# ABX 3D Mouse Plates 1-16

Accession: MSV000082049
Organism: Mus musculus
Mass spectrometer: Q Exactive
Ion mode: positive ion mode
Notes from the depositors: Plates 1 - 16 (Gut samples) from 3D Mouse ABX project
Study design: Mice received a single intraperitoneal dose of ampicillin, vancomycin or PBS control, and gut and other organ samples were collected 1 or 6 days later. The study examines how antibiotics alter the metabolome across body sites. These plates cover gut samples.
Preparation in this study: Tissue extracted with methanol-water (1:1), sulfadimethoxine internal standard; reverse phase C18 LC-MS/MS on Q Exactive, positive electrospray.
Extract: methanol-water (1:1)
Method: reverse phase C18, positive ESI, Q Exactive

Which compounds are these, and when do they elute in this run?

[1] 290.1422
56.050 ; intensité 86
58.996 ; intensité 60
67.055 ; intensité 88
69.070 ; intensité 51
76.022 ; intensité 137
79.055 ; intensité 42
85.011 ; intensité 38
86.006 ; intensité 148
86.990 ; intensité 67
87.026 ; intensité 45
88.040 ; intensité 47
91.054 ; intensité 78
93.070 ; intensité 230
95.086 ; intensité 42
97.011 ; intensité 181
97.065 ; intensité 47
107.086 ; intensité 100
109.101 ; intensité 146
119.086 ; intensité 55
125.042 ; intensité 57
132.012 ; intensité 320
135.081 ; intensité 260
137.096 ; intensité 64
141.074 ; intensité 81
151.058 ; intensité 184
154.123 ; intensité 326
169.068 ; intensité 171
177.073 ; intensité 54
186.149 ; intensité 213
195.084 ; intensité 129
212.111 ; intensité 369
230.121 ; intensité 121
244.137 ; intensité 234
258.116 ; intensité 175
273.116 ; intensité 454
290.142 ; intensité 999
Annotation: C13H24NO4S+; most likely C13H23NO4S as [M+H]+. No structure assigned. Class: Carboxylic acids and derivatives. Observed at 3.3 min.
Possible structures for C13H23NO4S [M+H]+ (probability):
  COC(=O)CCCCCCCC1NC(C(=O)O)CS1 (in silico), p=0.19
  none of these, p=0.81
Peaks:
  290.142 C13H24NO4S+ (precursor)
  273.116 C13H21O4S+
  258.116 C12H20NO3S+
  244.137 C12H22NO2S+
  230.121 C11H20NO2S+
  212.111 C11H18NOS+
  195.084 C11H15OS+
  186.149 C10H20NO2+
  177.073 C11H13S+
  169.068 C9H13OS+
  154.123 C9H16NO+
  151.058 C9H11S+
  141.074 C8H13S+
  137.096 C9H13O+
  135.081 C9H11O+
  132.012 C4H6NO2S+
  125.042 C7H9S+
  119.086 C9H11+
  109.101 C8H13+
  107.086 C8H11+
  97.065 C6H9O+
  97.011 C5H5S+
  95.086 C7H11+
  93.070 C7H9+
  91.054 C7H7+
  88.040 C3H6NO2+
  87.026 C4H7S+
  86.990 C3H3OS+
  86.006 C3H4NS+
  85.011 C4H5S+
  79.055 C6H7+
  76.022 C2H6NS+
  69.070 C5H9+
  67.055 C5H7+
  58.996 C2H3S+
  56.050 C3H6N+

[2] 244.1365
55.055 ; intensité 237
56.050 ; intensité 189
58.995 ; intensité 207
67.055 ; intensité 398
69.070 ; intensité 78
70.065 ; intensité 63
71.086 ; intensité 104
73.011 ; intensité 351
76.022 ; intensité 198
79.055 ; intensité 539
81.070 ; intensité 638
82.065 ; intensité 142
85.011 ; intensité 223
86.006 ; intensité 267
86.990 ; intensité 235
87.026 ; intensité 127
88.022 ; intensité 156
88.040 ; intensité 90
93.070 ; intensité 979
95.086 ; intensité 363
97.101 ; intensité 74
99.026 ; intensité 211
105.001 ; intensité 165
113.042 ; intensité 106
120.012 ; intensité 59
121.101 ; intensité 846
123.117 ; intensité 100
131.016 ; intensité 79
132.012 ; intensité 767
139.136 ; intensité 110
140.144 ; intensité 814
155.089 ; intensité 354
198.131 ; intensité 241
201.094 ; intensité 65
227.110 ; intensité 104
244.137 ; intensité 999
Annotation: Composition C12H22NO2S+; not identified further. Observed at 4.0 min.
Peaks:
  244.137 C12H22NO2S+ (precursor)
  227.110 C12H19O2S+
  201.094 C10H17O2S+
  198.131 C11H20NS+
  155.089 C9H15S+
  140.144 C9H18N+
  132.012 C4H6NO2S+
  131.016 C5H7O2S+
  123.117 C9H15+
  121.101 C9H13+
  120.012 C3H6NO2S+
  113.042 C6H9S+
  105.001 C3H5O2S+
  99.026 C5H7S+
  97.101 C7H13+
  95.086 C7H11+
  93.070 C7H9+
  88.040 C3H6NO2+
  88.022 C3H6NS+
  87.026 C4H7S+
  86.990 C3H3OS+
  86.006 C3H4NS+
  85.011 C4H5S+
  82.065 C5H8N+
  81.070 C6H9+
  79.055 C6H7+
  76.022 C2H6NS+
  73.011 C3H5S+
  71.086 C5H11+
  70.065 C4H8N+
  69.070 C5H9+
  67.055 C5H7+
  58.995 C2H3S+
  56.050 C3H6N+
  55.055 C4H7+

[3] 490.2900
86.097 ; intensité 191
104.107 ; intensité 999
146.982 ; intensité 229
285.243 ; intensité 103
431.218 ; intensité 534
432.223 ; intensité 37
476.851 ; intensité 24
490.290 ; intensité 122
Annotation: [M+Na]+ of LPC 14:0, C22H46NO7P; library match, given at the level the spectrum supports. The spectrum gives chain length, not branching or attachment site. Observed at 5.6 min.
Peaks:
  490.290 C22H46NNaO7P+ (precursor)
  431.218 C19H37NaO7P+
  285.243 C17H33O3+
  146.982 C2H5NaO4P+
  104.107 C5H14NO+
  86.097 C5H12N+

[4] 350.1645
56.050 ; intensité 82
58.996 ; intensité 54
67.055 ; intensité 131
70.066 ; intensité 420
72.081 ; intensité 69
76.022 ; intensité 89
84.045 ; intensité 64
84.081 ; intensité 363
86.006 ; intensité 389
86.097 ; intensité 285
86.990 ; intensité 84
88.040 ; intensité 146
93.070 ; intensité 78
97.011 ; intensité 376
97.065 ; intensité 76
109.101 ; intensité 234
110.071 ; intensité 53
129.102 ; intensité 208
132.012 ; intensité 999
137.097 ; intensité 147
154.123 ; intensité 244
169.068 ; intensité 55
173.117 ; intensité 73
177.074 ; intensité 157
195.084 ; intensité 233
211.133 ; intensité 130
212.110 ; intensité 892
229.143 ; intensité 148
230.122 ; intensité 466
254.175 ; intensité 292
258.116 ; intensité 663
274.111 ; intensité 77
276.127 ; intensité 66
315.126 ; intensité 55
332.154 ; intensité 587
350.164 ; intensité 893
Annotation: C15H28NO6S+; most likely C15H27NO6S as [M+H]+. No structure assigned. Observed at 2.6 min.
Possible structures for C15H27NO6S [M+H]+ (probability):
  O=C(CCCCCCCC1NC(C(=O)O)CS1)OCC(O)CO (in silico), p=0.21
  none of these, p=0.79
Peaks:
  350.164 C15H28NO6S+ (precursor)
  332.154 C15H26NO5S+
  315.126 C15H23O5S+
  276.127 C12H22NO4S+
  274.111 C12H20NO4S+
  258.116 C12H20NO3S+
  254.175 C14H24NO3+
  230.122 C11H20NO2S+
  229.143 C12H21O4+
  212.110 C11H18NOS+
  211.133 C12H19O3+
  177.074 C11H13S+
  173.117 C9H17O3+
  169.068 C9H13OS+
  154.123 C9H16NO+
  137.097 C9H13O+
  132.012 C4H6NO2S+
  109.101 C8H13+
  97.065 C6H9O+
  97.011 C5H5S+
  93.070 C7H9+
  88.040 C3H6NO2+
  86.990 C3H3OS+
  86.097 C5H12N+
  86.006 C3H4NS+
  84.081 C5H10N+
  84.045 C4H6NO+
  76.022 C2H6NS+
  72.081 C4H10N+
  70.066 C4H8N+
  67.055 C5H7+
  58.996 C2H3S+
  56.050 C3H6N+

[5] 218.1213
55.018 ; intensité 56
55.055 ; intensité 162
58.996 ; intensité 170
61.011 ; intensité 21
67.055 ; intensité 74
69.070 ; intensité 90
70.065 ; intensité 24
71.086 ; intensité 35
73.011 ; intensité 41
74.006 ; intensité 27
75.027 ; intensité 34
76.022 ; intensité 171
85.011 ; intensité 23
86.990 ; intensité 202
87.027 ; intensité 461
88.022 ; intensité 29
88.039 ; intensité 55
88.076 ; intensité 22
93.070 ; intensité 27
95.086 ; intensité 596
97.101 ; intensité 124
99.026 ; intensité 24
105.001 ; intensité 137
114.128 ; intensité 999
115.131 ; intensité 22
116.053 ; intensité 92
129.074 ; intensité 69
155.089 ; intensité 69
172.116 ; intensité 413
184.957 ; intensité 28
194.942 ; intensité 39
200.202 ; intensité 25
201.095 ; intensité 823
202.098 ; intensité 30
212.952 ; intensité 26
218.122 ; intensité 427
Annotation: C10H20NO2S+; most likely C10H19NO2S as [M+H]+. No structure assigned. Observed at 3.4 min.
Possible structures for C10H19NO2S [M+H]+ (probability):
  2-hexyl-1,3-thiazolidine-4-carboxylic acid, CCCCCCC1NC(C(=O)O)CS1, p=0.38
  none of these, p=0.62
Peaks:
  218.122 C10H20NO2S+ (precursor)
  201.095 C10H17O2S+
  172.116 C9H18NS+
  155.089 C9H15S+
  129.074 C7H13S+
  116.053 C5H10NS+
  114.128 C7H16N+
  105.001 C3H5O2S+
  97.101 C7H13+
  95.086 C7H11+
  88.039 C3H6NO2+
  87.027 C4H7S+
  86.990 C3H3OS+
  76.022 C2H6NS+
  73.011 C3H5S+
  69.070 C5H9+
  67.055 C5H7+
  58.996 C2H3S+
  55.055 C4H7+
  55.018 C3H3O+

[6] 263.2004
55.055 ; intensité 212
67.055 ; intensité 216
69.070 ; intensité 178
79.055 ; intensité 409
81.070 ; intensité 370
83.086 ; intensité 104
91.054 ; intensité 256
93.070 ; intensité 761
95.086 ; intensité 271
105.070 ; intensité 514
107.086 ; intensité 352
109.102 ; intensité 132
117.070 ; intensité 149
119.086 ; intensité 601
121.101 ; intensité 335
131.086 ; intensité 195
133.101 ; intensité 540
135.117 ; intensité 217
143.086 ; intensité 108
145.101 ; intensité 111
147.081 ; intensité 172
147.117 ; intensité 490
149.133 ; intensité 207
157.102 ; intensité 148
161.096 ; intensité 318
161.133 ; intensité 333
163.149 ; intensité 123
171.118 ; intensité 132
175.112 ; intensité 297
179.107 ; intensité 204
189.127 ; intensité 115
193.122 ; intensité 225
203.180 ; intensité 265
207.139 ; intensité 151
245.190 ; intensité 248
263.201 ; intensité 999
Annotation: Composition C17H27O2+; not identified further. Observed at 5.7 min.
Peaks:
  263.201 C17H27O2+ (precursor)
  245.190 C17H25O+
  207.139 C13H19O2+
  203.180 C15H23+
  193.122 C12H17O2+
  189.127 C13H17O+
  179.107 C11H15O2+
  175.112 C12H15O+
  163.149 C12H19+
  161.133 C12H17+
  161.096 C11H13O+
  149.133 C11H17+
  147.117 C11H15+
  147.081 C10H11O+
  145.101 C11H13+
  143.086 C11H11+
  135.117 C10H15+
  133.101 C10H13+
  131.086 C10H11+
  121.101 C9H13+
  119.086 C9H11+
  117.070 C9H9+
  109.102 C8H13+
  107.086 C8H11+
  105.070 C8H9+
  95.086 C7H11+
  93.070 C7H9+
  91.054 C7H7+
  83.086 C6H11+
  81.070 C6H9+
  79.055 C6H7+
  69.070 C5H9+
  67.055 C5H7+
  55.055 C4H7+

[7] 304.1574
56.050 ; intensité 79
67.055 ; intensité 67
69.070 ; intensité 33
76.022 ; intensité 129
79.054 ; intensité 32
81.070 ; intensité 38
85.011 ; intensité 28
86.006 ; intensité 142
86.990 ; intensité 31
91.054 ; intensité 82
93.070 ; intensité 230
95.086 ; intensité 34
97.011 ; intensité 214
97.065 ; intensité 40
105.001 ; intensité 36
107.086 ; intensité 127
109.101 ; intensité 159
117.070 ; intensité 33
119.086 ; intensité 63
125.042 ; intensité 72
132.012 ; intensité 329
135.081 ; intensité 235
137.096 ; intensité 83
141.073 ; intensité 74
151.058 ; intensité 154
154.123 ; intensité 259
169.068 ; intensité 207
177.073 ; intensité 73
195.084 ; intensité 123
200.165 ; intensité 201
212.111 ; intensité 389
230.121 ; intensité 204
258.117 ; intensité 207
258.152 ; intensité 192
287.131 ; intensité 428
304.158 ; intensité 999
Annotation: Tentative composition C14H26NO4S+. Observed at 3.7 min.
Peaks:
  304.158 C14H26NO4S+ (precursor)
  287.131 C14H23O4S+
  258.152 C13H24NO2S+
  258.117 C12H20NO3S+
  230.121 C11H20NO2S+
  212.111 C11H18NOS+
  200.165 C11H22NO2+
  195.084 C11H15OS+
  177.073 C11H13S+
  169.068 C9H13OS+
  154.123 C9H16NO+
  151.058 C9H11S+
  141.073 C8H13S+
  137.096 C9H13O+
  135.081 C9H11O+
  132.012 C4H6NO2S+
  125.042 C7H9S+
  119.086 C9H11+
  117.070 C9H9+
  109.101 C8H13+
  107.086 C8H11+
  105.001 C3H5O2S+
  97.065 C6H9O+
  97.011 C5H5S+
  95.086 C7H11+
  93.070 C7H9+
  91.054 C7H7+
  86.990 C3H3OS+
  86.006 C3H4NS+
  85.011 C4H5S+
  81.070 C6H9+
  79.054 C6H7+
  76.022 C2H6NS+
  69.070 C5H9+
  67.055 C5H7+
  56.050 C3H6N+

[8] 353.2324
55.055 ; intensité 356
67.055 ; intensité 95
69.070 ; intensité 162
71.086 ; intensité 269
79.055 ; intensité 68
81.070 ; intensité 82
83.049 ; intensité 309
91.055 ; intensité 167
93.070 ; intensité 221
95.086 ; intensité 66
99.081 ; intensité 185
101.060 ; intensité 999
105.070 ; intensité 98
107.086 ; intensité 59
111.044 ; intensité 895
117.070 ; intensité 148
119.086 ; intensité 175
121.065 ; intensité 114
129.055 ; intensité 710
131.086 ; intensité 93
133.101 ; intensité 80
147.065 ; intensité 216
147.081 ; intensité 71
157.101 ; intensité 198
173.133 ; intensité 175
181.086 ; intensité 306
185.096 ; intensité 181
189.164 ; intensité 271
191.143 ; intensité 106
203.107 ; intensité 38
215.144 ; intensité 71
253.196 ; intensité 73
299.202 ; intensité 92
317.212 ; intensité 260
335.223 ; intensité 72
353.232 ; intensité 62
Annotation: Composition C20H33O5+; not identified further. Observed at 3.8 min.
Peaks:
  353.232 C20H33O5+ (precursor)
  335.223 C20H31O4+
  317.212 C20H29O3+
  299.202 C20H27O2+
  253.196 C19H25+
  191.143 C13H19O+
  189.164 C14H21+
  185.096 C13H13O+
  181.086 C10H13O3+
  173.133 C13H17+
  157.101 C12H13+
  147.081 C10H11O+
  147.065 C6H11O4+
  133.101 C10H13+
  131.086 C10H11+
  129.055 C6H9O3+
  121.065 C8H9O+
  119.086 C9H11+
  117.070 C9H9+
  111.044 C6H7O2+
  107.086 C8H11+
  105.070 C8H9+
  101.060 C5H9O2+
  99.081 C6H11O+
  95.086 C7H11+
  93.070 C7H9+
  91.055 C7H7+
  83.049 C5H7O+
  81.070 C6H9+
  79.055 C6H7+
  71.086 C5H11+
  69.070 C5H9+
  67.055 C5H7+
  55.055 C4H7+

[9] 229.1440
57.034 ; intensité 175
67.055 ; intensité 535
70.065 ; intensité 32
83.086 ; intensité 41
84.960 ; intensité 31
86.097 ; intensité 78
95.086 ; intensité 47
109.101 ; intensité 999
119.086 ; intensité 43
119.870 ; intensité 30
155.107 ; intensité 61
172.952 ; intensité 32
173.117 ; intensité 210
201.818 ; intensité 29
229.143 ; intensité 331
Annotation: C12H21O4+; most likely C12H20O4 as [M+H]+. No structure assigned. Observed at 3.1 min.
Peaks:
  229.143 C12H21O4+ (precursor)
  173.117 C9H17O3+
  155.107 C9H15O2+
  119.086 C9H11+
  109.101 C8H13+
  95.086 C7H11+
  83.086 C6H11+
  67.055 C5H7+
  57.034 C3H5O+

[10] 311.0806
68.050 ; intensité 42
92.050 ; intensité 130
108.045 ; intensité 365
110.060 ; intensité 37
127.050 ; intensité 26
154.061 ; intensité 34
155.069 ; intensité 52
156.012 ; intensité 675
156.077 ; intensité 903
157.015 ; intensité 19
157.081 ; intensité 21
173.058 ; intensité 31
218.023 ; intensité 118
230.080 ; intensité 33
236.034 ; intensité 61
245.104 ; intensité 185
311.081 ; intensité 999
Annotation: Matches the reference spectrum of Sulfadimethoxine. Formula C12H14N4O4S, ion [M+H]+, structure COc1cc(NS(=O)(=O)c2ccc(N)cc2)nc(OC)n1. Observed at 3.5 min.
Peaks:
  311.081 C12H15N4O4S+ (precursor)
  245.104 C12H13N4O2+
  218.023 C6H8N3O4S+ (*S(=O)(=O)Nc1cc(OC)nc(OC)n1)
  156.077 C6H10N3O2+ (*Nc1cc(OC)nc(OC)n1)
  156.012 C6H6NO2S+ (*S(=O)(=O)c1ccc(N)cc1)
  154.061 C6H8N3O2+ (*Nc1cc(OC)nc(OC)n1)
  127.050 C5H7N2O2+
  110.060 C6H8NO+
  108.045 C6H6NO+
  92.050 C6H6N+ (*c1ccc(N)cc1)

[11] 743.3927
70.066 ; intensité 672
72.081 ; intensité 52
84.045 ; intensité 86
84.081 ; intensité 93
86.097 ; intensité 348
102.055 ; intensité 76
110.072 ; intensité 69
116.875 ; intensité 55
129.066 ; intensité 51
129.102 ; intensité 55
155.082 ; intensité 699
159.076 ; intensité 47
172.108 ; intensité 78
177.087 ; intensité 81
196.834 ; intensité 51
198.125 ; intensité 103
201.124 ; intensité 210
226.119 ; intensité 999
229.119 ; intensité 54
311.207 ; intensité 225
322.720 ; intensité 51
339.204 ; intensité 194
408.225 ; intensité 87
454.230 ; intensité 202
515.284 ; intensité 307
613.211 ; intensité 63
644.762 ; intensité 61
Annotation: C32H55N8O12+; most likely C32H54N8O12 as [M+H]+. No structure assigned. Observed at 2.9 min.
Peaks:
  226.119 C10H16N3O3+
  201.124 C9H17N2O3+
  198.125 C9H16N3O2+
  177.087 C6H13N2O4+
  172.108 C7H14N3O2+
  159.076 C6H11N2O3+
  155.082 C7H11N2O2+
  129.102 C6H13N2O+
  129.066 C5H9N2O2+
  110.072 C5H8N3+
  102.055 C4H8NO2+
  86.097 C5H12N+
  84.081 C5H10N+
  84.045 C4H6NO+
  72.081 C4H10N+
  70.066 C4H8N+

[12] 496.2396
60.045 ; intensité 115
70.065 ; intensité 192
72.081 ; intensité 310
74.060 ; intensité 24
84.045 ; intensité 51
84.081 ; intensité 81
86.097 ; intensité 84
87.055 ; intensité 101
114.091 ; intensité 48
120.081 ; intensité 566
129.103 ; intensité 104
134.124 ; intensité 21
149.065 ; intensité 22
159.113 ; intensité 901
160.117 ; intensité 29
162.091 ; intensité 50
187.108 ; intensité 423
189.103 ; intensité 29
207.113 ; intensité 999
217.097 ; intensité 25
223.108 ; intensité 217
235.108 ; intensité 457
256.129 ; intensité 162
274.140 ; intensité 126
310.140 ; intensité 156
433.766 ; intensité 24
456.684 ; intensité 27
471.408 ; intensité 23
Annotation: C22H34N5O8+; most likely C22H33N5O8 as [M+H]+. No structure assigned. Observed at 2.9 min.
Possible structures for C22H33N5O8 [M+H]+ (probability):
  CC(C)C(NC(=O)C(N)CO)C(=O)NC(CO)C(=O)NC(Cc1ccccc1)C(=O)NCC(=O)O (in silico), p=0.22
  none of these, p=0.78
Peaks:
  310.140 C14H20N3O5+
  274.140 C11H20N3O5+
  256.129 C11H18N3O4+
  235.108 C12H15N2O3+
  223.108 C11H15N2O3+
  207.113 C11H15N2O2+
  187.108 C8H15N2O3+
  162.091 C10H12NO+
  159.113 C7H15N2O2+
  129.103 C6H13N2O+
  120.081 C8H10N+
  114.091 C6H12NO+
  87.055 C3H7N2O+
  86.097 C5H12N+
  84.081 C5H10N+
  84.045 C4H6NO+
  72.081 C4H10N+
  70.065 C4H8N+
  60.045 C2H6NO+

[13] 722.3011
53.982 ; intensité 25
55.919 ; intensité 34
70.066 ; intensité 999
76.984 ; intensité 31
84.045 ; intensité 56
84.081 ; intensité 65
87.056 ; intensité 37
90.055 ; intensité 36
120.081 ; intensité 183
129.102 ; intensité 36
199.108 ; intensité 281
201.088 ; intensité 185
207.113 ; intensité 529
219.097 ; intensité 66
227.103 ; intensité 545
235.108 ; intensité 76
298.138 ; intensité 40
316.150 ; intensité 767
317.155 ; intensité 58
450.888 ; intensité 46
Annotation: C31H44N7O13+; most likely C31H43N7O13 as [M+H]+. No structure assigned. Class: Polypeptides. Observed at 2.4 min.
Possible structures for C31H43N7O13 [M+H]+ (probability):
  CC(NC(=O)C(CCC(=O)O)NC(=O)C1CCCN1C(=O)C(CC(=O)O)NC(=O)CNC(=O)C(Cc1ccccc1)NC(=O)C(N)CO)C(=O)O (in silico), p=0.17
  none of these, p=0.83
Peaks:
  316.150 C13H22N3O6+
  235.108 C12H15N2O3+
  227.103 C10H15N2O4+
  219.097 C8H15N2O5+
  207.113 C11H15N2O2+
  199.108 C9H15N2O3+
  120.081 C8H10N+
  84.081 C5H10N+
  84.045 C4H6NO+
  70.066 C4H8N+

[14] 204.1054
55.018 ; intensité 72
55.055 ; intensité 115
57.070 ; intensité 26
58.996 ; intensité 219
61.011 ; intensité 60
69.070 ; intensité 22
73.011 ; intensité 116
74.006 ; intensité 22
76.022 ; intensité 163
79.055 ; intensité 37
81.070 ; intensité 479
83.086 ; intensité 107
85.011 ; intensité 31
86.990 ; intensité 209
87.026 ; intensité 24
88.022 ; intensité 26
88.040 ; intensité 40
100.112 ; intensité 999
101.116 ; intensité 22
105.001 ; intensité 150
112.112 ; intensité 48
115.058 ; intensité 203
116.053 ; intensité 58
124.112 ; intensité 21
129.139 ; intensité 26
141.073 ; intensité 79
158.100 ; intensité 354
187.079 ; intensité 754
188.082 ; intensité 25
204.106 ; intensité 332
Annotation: Composition C9H18NO2S+; not identified further. Observed at 2.7 min.
Peaks:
  204.106 C9H18NO2S+ (precursor)
  187.079 C9H15O2S+
  158.100 C8H16NS+
  141.073 C8H13S+
  116.053 C5H10NS+
  115.058 C6H11S+
  112.112 C7H14N+
  105.001 C3H5O2S+
  100.112 C6H14N+
  88.040 C3H6NO2+
  86.990 C3H3OS+
  83.086 C6H11+
  81.070 C6H9+
  76.022 C2H6NS+
  73.011 C3H5S+
  61.011 C2H5S+
  58.996 C2H3S+
  55.055 C4H7+
  55.018 C3H3O+

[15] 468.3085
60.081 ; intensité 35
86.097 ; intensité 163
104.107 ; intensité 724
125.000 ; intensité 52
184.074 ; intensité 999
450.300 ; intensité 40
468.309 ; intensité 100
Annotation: LPC 14:0, C22H46NO7P, [M+H]+; lysophosphatidylcholine by its class-specific fragments. Branching and the place of the chain on the backbone are not determined. Observed at 5.5 min.
Peaks:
  468.309 C22H47NO7P+ (precursor)
  184.074 C5H15NO4P+
  125.000 C2H6O4P+
  104.107 C5H14NO+
  86.097 C5H12N+

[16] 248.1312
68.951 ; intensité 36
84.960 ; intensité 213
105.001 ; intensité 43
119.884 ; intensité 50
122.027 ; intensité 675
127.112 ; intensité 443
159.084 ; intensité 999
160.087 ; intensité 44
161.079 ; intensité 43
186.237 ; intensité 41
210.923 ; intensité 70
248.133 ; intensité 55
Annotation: C11H22NO3S+; most likely C11H21NO3S as [M+H]+. No structure assigned. Observed at 2.9 min.
Possible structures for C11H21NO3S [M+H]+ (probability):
  CCCCCC(=O)CCSCC(N)C(=O)O (in silico), p=0.10
  none of these, p=0.90
Peaks:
  248.133 C11H22NO3S+ (precursor)
  159.084 C8H15OS+
  127.112 C8H15O+
  122.027 C3H8NO2S+
  105.001 C3H5O2S+

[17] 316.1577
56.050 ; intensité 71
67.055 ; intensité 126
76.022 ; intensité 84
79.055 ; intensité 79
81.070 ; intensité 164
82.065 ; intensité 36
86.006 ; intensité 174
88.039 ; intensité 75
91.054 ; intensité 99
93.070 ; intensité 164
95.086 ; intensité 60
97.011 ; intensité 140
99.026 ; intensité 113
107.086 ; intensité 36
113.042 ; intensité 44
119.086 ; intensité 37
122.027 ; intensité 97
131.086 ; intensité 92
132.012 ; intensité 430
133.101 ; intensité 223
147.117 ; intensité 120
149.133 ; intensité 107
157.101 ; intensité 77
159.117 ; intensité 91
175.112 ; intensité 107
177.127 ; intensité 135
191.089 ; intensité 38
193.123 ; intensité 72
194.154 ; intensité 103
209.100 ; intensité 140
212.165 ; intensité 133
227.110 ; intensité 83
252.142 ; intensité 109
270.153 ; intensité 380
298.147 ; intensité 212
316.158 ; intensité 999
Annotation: C15H26NO4S+; most likely C15H25NO4S as [M+H]+. No structure assigned. Observed at 3.7 min.
Possible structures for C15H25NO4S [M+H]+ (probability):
  O=C(O)CCCCCCC=CCCC1NC(C(=O)O)CS1 (in silico), p=0.11
  none of these, p=0.89
Peaks:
  316.158 C15H26NO4S+ (precursor)
  298.147 C15H24NO3S+
  270.153 C14H24NO2S+
  252.142 C14H22NOS+
  227.110 C12H19O2S+
  212.165 C12H22NO2+
  209.100 C12H17OS+
  194.154 C12H20NO+
  193.123 C12H17O2+
  191.089 C12H15S+
  177.127 C12H17O+
  175.112 C12H15O+
  159.117 C12H15+
  157.101 C12H13+
  149.133 C11H17+
  147.117 C11H15+
  133.101 C10H13+
  132.012 C4H6NO2S+
  131.086 C10H11+
  122.027 C3H8NO2S+
  119.086 C9H11+
  113.042 C6H9S+
  107.086 C8H11+
  99.026 C5H7S+
  97.011 C5H5S+
  95.086 C7H11+
  93.070 C7H9+
  91.054 C7H7+
  88.039 C3H6NO2+
  86.006 C3H4NS+
  82.065 C5H8N+
  81.070 C6H9+
  79.055 C6H7+
  76.022 C2H6NS+
  67.055 C5H7+
  56.050 C3H6N+

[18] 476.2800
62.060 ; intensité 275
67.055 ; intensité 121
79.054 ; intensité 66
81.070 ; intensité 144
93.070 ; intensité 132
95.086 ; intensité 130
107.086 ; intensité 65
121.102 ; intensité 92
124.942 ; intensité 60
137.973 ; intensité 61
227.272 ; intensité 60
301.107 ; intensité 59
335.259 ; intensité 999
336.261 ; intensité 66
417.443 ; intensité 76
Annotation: LPE 18:3, C23H42NO7P, [M+H]+; lysophosphatidylethanolamine by its class-specific fragments. Double-bond position and branching are not determined. Observed at 5.6 min.
Peaks:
  335.259 C21H35O3+
  121.102 C9H13+
  107.086 C8H11+
  95.086 C7H11+
  93.070 C7H9+
  81.070 C6H9+
  79.054 C6H7+
  67.055 C5H7+
  62.060 C2H8NO+
